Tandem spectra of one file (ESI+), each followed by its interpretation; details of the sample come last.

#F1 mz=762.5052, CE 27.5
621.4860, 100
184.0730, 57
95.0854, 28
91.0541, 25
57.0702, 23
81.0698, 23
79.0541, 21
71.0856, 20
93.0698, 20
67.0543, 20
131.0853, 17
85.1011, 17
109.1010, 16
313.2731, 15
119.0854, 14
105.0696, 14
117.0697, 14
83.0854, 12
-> The ion is C43H73NO8P+. Confidence 0.96. It comes off at 935 s.
Assigned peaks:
  621.4860 C41H65O4+
  313.2731 C19H37O3+
  131.0853 C10H11+
  119.0854 C9H11+
  117.0697 C9H9+
  109.1010 C8H13+
  105.0696 C8H9+
  95.0854 C7H11+
  93.0698 C7H9+
  91.0541 C7H7+
  85.1011 C6H13+
  83.0854 C6H11+
  81.0698 C6H9+
  79.0541 C6H7+
  71.0856 C5H11+
  67.0543 C5H7+
  57.0702 C4H9+

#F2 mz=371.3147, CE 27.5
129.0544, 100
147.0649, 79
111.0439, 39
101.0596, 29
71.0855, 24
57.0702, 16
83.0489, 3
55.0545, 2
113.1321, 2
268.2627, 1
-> Di(2-ethylhexyl) adipate, C22H42O4, [M+H]+, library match (level 2). SMILES C(OC(=O)CCCCC(=O)OCC(CC)CCCC)C(CC)CCCC. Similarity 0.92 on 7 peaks. It comes off at 935 s.
Assigned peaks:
  147.0649 C6H11O4+
  129.0544 C6H9O3+
  111.0439 C6H7O2+
  101.0596 C5H9O2+
  71.0855 C5H11+
  57.0702 C4H9+ (*CCCC)
  55.0545 C4H7+

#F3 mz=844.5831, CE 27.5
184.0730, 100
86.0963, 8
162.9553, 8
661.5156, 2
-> The ion is C47H84NNaO8P+. This ion alone may not settle the call. Confidence 0.91. It comes off at 937 s.
Assigned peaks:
  86.0963 C5H12N+

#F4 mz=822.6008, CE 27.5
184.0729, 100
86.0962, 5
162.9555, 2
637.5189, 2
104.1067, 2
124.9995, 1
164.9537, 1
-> The ion is C47H85NO8P+. Confidence 0.99. It comes off at 938 s.
Assigned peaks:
  86.0962 C5H12N+

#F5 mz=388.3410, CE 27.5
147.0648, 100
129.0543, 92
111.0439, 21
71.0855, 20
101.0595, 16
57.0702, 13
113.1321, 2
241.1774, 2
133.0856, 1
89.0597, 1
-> The ion is C22H46NO4+. Confidence 1.00. It comes off at 938 s.
Assigned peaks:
  147.0648 C6H11O4+
  129.0543 C6H9O3+
  111.0439 C6H7O2+
  101.0595 C5H9O2+
  71.0855 C5H11+
  57.0702 C4H9+

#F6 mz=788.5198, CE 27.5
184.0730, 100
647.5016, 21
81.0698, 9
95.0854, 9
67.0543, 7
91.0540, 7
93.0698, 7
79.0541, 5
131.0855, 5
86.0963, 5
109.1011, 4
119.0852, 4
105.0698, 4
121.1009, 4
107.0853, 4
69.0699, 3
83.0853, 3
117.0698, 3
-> The ion is C45H75NO8P+. Confidence 1.00. It comes off at 939 s.
Assigned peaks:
  647.5016 C43H67O4+
  131.0855 C10H11+
  119.0852 C9H11+
  109.1011 C8H13+
  95.0854 C7H11+
  93.0698 C7H9+
  91.0540 C7H7+
  86.0963 C5H12N+
  81.0698 C6H9+
  79.0541 C6H7+
  67.0543 C5H7+

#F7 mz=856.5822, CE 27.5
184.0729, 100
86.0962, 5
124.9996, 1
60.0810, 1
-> Lipid PC 42:9 (C50H82NO8P, [M+H]+); chains and positions are not fixed. Confidence 0.97. It comes off at 939 s.
Assigned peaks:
  86.0962 C5H12N+

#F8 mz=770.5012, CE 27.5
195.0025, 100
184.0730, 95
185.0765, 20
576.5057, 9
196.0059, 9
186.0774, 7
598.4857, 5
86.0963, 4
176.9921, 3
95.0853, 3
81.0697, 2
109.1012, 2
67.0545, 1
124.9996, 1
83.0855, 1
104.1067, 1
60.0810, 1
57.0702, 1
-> Unknown. It comes off at 939 s.

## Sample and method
Mass spectrometer: Thermo Q Exactive Orbitrap
Sample: run type: pooled QC; method: positive mode; genotype: WT; treatment: Control Diet; chromatography: Reversed phase; Imtakt Cadenza CD-C18 (150 x 2.1mm, 3um); sample source: Heart
Data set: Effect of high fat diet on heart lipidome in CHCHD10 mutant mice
